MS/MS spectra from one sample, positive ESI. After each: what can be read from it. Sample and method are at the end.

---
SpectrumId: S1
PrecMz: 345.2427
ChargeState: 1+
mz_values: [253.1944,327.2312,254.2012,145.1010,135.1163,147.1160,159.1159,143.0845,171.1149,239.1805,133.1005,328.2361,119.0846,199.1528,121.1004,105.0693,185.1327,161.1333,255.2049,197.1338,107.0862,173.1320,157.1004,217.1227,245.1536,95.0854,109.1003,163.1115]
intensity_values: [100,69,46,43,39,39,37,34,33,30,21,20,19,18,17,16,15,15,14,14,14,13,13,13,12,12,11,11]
The ion is C22H33O3+. Likely class: Steroids and steroid derivatives. Confidence 1.00. Elutes at 287 s.
Ranked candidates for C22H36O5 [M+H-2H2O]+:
- Bisnorcholic acid, CC(C(=O)O)C1CCC2C3C(O)CC4CC(O)CCC4(C)C3CC(O)C12C, p=0.30
- Dinoravicholic acid, CC(C(=O)O)C1C(O)CC2C3C(O)CC4CC(O)CCC4(C)C3CCC21C, p=0.17
- something else, p=0.53
Annotated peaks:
- 95.0854 = C7H11+
- 105.0693 = C8H9+
- 107.0862 = C8H11+
- 109.1003 = C8H13+
- 119.0846 = C9H11+
- 121.1004 = C9H13+
- 133.1005 = C10H13+
- 135.1163 = C10H15+
- 143.0845 = C11H11+
- 145.1010 = C11H13+
- 147.1160 = C11H15+
- 157.1004 = C12H13+
- 159.1159 = C12H15+
- 163.1115 = C11H15O+
- 173.1320 = C13H17+
- 185.1327 = C14H17+
- 217.1227 = C14H17O2+
- 245.1536 = C16H21O2+
- 253.1944 = C19H25+
- 327.2312 = C22H31O2+

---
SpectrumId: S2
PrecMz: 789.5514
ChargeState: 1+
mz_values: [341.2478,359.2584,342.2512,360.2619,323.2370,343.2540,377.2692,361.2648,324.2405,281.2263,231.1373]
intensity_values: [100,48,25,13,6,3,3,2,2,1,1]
The ion is C46H77O10+. Likely class: Steroids and steroid derivatives. Confidence 1.00. Elutes at 291 s.
Ranked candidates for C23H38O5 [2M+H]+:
- Norcholic acid, CC(CC(=O)O)C1CCC2C3C(O)CC4CC(O)CCC4(C)C3CC(O)C12C, p=0.30
- Noravicholic acid, CC(CC(=O)O)C1C(O)CC2C3C(O)CC4CC(O)CCC4(C)C3CCC21C, p=0.15
- something else, p=0.55
Annotated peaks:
- 323.2370 = C23H31O+
- 341.2478 = C23H33O2+
- 359.2584 = C23H35O3+

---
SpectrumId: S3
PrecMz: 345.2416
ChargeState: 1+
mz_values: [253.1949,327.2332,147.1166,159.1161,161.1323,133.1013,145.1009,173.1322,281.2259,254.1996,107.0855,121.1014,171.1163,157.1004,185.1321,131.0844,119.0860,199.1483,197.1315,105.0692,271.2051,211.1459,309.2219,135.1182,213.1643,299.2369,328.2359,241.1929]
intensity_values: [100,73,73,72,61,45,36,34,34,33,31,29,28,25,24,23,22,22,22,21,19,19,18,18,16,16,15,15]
The ion is C22H33O3+. Confidence 1.00. Elutes at 262 s.
Ranked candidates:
- Dinorhyocholic acid, CC(C(=O)O)C1CCC2C3C(O)C(O)C4CC(O)CCC4(C)C3CCC12C as [M+H-2H2O]+, p=0.17
- CC1C(=O)OC2CC3C4CCC5CC6OC6CC5(C)C4CCC3(C)C21 as [M+H]+, p=0.09
- CC1C(=O)OC2CC3C4CCC5CC(O)C(O)CC5(C)C4CCC3(C)C21 as [M+H-H2O]+, p=0.07
- CC(C(=O)O)C1CCC2C3CC(=O)C45CC4CCC5(C)C3CCC12C as [M+H]+, p=0.04
- CC1C(=O)OC2CC3C4CCC5CC(=O)CCC5(C)C4CCC3(C)C21 as [M+H]+, p=0.04
- something else, p=0.59
Annotated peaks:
- 105.0692 = C8H9+
- 107.0855 = C8H11+
- 119.0860 = C9H11+
- 121.1014 = C9H13+
- 131.0844 = C10H11+
- 133.1013 = C10H13+
- 145.1009 = C11H13+
- 147.1166 = C11H15+
- 157.1004 = C12H13+
- 159.1161 = C12H15+
- 161.1323 = C12H17+
- 171.1163 = C13H15+
- 173.1322 = C13H17+
- 185.1321 = C14H17+
- 197.1315 = C15H17+
- 199.1483 = C15H19+
- 213.1643 = C16H21+
- 253.1949 = C19H25+
- 271.2051 = C19H27O+
- 281.2259 = C21H29+
- 299.2369 = C21H31O+

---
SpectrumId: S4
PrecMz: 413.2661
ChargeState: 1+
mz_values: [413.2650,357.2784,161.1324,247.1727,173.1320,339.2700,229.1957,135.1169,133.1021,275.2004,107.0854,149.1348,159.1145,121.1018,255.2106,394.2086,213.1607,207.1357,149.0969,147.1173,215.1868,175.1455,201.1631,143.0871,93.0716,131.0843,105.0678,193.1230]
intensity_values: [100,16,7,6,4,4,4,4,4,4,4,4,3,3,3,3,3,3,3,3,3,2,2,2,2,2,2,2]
Ion C24H38NaO4+, likely [M+Na]+ of C24H38O4; structure open. Likely class: Steroids and steroid derivatives. Confidence 0.90. Elutes at 327 s.
Ranked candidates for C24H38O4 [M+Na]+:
- Apocholic acid, CC(CCC(=O)O)C1CCC2=C3CCC4CC(O)CCC4(C)C3CC(O)C21C, p=0.35
- 3beta,12alpha-Dihydroxychol-5-en-24-oic Acid, CC(CCC(=O)O)C1CCC2C3CC=C4CC(O)CCC4(C)C3CC(O)C12C, p=0.10
- 3beta,6beta-Dihydroxychol-4-en-24-oic Acid, CC(CCC(=O)O)C1CCC2C3CC(O)C4=CC(O)CCC4(C)C3CCC12C, p=0.09
- 3beta,19-Dihydroxychol-5-en-24-oic Acid, CC(CCC(=O)O)C1CCC2C3CC=C4CC(O)CCC4(CO)C3CCC12C, p=0.07
- something else, p=0.39
Annotated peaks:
- 107.0854 = C8H11+
- 121.1018 = C9H13+
- 131.0843 = C10H11+
- 135.1169 = C10H15+
- 147.1173 = C11H15+
- 161.1324 = C12H17+
- 173.1320 = C13H17+
- 201.1631 = C15H21+
- 207.1357 = C11H20NaO2+
- 255.2106 = C19H27+
- 275.2004 = C18H27O2+
- 413.2650 = C24H38NaO4+ (precursor)

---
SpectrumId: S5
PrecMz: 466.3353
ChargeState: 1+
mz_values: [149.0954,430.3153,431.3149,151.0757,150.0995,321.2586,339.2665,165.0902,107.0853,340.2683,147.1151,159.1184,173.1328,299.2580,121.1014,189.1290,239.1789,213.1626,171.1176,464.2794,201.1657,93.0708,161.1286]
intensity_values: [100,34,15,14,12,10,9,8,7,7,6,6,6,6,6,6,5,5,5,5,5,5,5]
The ion is C27H48NO3S+. Likely class: Steroids and steroid derivatives. Confidence 0.98. Elutes at 373 s.
Annotated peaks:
- 107.0853 = C8H11+
- 121.1014 = C9H13+
- 149.0954 = C10H13O+
- 151.0757 = C9H11O2+
- 165.0902 = C10H13O2+
- 173.1328 = C13H17+
- 213.1626 = C16H21+
- 239.1789 = C18H23+
- 299.2580 = C18H35O3+
- 339.2665 = C24H35O+

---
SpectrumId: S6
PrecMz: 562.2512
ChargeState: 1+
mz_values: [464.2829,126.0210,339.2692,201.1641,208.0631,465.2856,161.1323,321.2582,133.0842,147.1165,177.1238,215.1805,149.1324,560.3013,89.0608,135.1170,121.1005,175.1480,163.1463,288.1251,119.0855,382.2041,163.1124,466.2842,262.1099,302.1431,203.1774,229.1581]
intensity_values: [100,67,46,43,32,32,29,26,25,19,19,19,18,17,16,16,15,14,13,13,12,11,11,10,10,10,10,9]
Ion C26H44NO8S2+, likely [M+H-H2O]+ of C26H45NO9S2; structure open. Confidence 0.91. Elutes at 242 s.
Ranked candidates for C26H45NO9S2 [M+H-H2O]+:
- Taurochenodeoxycholic acid 3-sulfate, CC(CCC(=O)NCCS(=O)(=O)O)C1CCC2C3C(O)CC4CC(OS(=O)(=O)O)CCC4(C)C3CCC12C, p=0.30
- Taurochenodeoxycholic acid 7-sulfate, CC(CCC(=O)NCCS(=O)(=O)O)C1CCC2C3C(OS(=O)(=O)O)CC4CC(O)CCC4(C)C3CCC12C, p=0.04
- something else, p=0.66
Annotated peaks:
- 119.0855 = C9H11+
- 121.1005 = C9H13+
- 126.0210 = C2H8NO3S+
- 135.1170 = C10H15+
- 147.1165 = C11H15+
- 149.1324 = C11H17+
- 161.1323 = C12H17+
- 163.1124 = C11H15O+
- 175.1480 = C13H19+
- 201.1641 = C15H21+
- 208.0631 = C7H14NO4S+
- 229.1581 = C16H21O+
- 262.1099 = C11H20NO4S+
- 288.1251 = C13H22NO4S+
- 321.2582 = C24H33+
- 382.2041 = C20H32NO4S+
- 464.2829 = C26H42NO4S+

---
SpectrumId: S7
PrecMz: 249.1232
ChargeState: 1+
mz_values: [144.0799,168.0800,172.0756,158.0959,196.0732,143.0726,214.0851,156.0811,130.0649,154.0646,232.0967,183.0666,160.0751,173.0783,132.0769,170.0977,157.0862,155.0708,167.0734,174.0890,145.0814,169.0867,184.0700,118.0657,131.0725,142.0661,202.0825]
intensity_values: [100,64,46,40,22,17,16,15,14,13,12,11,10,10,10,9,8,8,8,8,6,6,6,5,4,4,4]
Ion C13H17N2O3+, likely [M+H]+ of C13H16N2O3; structure open. Confidence 0.82. Elutes at 73 s.
Ranked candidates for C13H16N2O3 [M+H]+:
- 2-amino-3-[2-(2-hydroxyethyl)-1H-indol-3-yl]propanoic acid, NC(Cc1c(CCO)[nH]c2ccccc12)C(=O)O, p=0.26
- NC(CC12COCC1Nc1ccccc12)C(=O)O, p=0.06
- NC(CC12CCOC1Nc1ccccc12)C(=O)O, p=0.04
- NC(CC12OCCC1Nc1ccccc12)C(=O)O, p=0.04
- something else, p=0.60
Annotated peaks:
- 118.0657 = C8H8N+
- 130.0649 = C9H8N+
- 143.0726 = C10H9N+•
- 144.0799 = C10H10N+
- 154.0646 = C11H8N+
- 155.0708 = C8H11O3+
- 156.0811 = C11H10N+
- 157.0862 = C8H13O3+
- 158.0959 = C11H12N+
- 160.0751 = C10H10NO+
- 168.0800 = C12H10N+
- 172.0756 = C11H10NO+
- 183.0666 = C12H9NO+•
- 214.0851 = C13H12NO2+
- 232.0967 = C13H14NO3+

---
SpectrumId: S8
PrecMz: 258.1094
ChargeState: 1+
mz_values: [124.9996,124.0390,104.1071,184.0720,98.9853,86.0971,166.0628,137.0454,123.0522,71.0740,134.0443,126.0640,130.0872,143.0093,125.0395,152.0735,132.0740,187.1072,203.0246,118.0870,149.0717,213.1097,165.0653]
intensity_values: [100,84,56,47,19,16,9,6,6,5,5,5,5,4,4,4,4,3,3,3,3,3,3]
The ion is C8H21NO6P+. Confidence 1.00. Elutes at 17 s.
Annotated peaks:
- 86.0971 = C5H12N+
- 104.1071 = C5H14NO+
- 124.0390 = C6H6NO2+
- 124.9996 = C2H6O4P+
- 143.0093 = C2H8O5P+
- 166.0628 = C5H13NO3P+
- 184.0720 = C5H15NO4P+

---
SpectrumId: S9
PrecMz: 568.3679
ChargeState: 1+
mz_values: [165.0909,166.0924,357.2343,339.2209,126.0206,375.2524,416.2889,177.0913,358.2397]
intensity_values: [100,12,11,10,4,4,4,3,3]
The ion is C31H54NO6S+. Likely class: Prenol lipids. Confidence 0.90. Elutes at 432 s.
Annotated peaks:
- 165.0909 = C10H13O2+
- 375.2524 = C23H35O4+

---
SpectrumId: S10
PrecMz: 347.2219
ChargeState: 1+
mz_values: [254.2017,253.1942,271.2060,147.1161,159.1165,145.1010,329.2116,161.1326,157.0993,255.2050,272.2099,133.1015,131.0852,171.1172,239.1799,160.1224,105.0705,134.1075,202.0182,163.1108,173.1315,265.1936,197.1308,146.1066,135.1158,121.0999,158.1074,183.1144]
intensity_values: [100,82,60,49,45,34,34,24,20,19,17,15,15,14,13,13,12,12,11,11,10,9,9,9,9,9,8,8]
The ion is C21H31O4+. Likely class: Steroids and steroid derivatives. Confidence 0.99. Elutes at 232 s.
Annotated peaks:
- 105.0705 = C8H9+
- 131.0852 = C10H11+
- 133.1015 = C10H13+
- 135.1158 = C10H15+
- 145.1010 = C11H13+
- 147.1161 = C11H15+
- 159.1165 = C12H15+
- 161.1326 = C12H17+
- 163.1108 = C11H15O+
- 171.1172 = C13H15+
- 173.1315 = C13H17+
- 253.1942 = C19H25+
- 254.2017 = C19H26+•
- 265.1936 = C20H25+
- 271.2060 = C19H27O+
- 329.2116 = C21H29O3+

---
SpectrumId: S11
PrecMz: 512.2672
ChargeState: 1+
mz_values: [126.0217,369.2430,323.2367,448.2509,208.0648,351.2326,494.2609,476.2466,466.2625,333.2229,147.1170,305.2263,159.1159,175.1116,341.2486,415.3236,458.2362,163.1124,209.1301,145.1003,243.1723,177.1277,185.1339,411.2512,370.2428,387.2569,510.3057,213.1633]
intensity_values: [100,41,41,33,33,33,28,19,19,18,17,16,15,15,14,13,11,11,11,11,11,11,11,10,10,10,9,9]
Ion C26H42NO7S+, likely [M+H]+ of C26H41NO7S; structure open. Likely class: Steroids and steroid derivatives. Confidence 0.80. Elutes at 252 s.
Annotated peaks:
- 126.0217 = C2H8NO3S+
- 145.1003 = C11H13+
- 147.1170 = C11H15+
- 159.1159 = C12H15+
- 163.1124 = C11H15O+
- 175.1116 = C12H15O+
- 177.1277 = C12H17O+
- 213.1633 = C16H21+
- 305.2263 = C23H29+
- 323.2367 = C23H31O+
- 333.2229 = C21H33OS+
- 369.2430 = C24H33O3+
- 387.2569 = C21H39O4S+
- 411.2512 = C26H35O4+
- 448.2509 = C25H38NO4S+
- 458.2362 = C26H36NO4S+
- 466.2625 = C25H40NO5S+
- 476.2466 = C26H38NO5S+

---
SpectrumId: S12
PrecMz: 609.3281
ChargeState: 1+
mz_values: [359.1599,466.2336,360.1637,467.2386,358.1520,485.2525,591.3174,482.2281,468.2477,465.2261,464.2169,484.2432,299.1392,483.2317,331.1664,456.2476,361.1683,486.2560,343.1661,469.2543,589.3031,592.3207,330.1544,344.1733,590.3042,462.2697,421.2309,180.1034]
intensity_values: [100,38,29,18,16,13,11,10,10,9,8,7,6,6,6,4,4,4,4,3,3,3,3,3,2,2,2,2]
Ion C33H45N4O7+, likely [M+H]+ of C33H44N4O7; structure open. Likely class: Tetrapyrroles and derivatives. Confidence 0.98. Elutes at 236 s.
Annotated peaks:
- 299.1392 = C17H19N2O3+
- 358.1520 = C19H22N2O5+•
- 359.1599 = C19H23N2O5+
- 456.2476 = C25H34N3O5+
- 464.2169 = C26H30N3O5+
- 465.2261 = C28H33O6+
- 466.2336 = C26H32N3O5+
- 468.2477 = C26H34N3O5+
- 482.2281 = C26H32N3O6+
- 484.2432 = C26H34N3O6+
- 485.2525 = C28H37O7+
- 591.3174 = C33H43N4O6+

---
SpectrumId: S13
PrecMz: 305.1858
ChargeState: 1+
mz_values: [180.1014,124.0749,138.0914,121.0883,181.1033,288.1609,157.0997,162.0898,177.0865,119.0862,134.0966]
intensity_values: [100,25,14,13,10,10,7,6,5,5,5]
Level 4: C17H24N2O3 | [M+H]+. Elutes at 216 s.
Annotated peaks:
- 119.0862 = C9H11+
- 121.0883 = C8H11N+•
- 124.0749 = C7H10NO+
- 134.0966 = C9H12N+
- 138.0914 = C8H12NO+
- 180.1014 = C10H14NO2+

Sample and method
Organism or sample type: Mus musculus
Acquired on: impact
Method: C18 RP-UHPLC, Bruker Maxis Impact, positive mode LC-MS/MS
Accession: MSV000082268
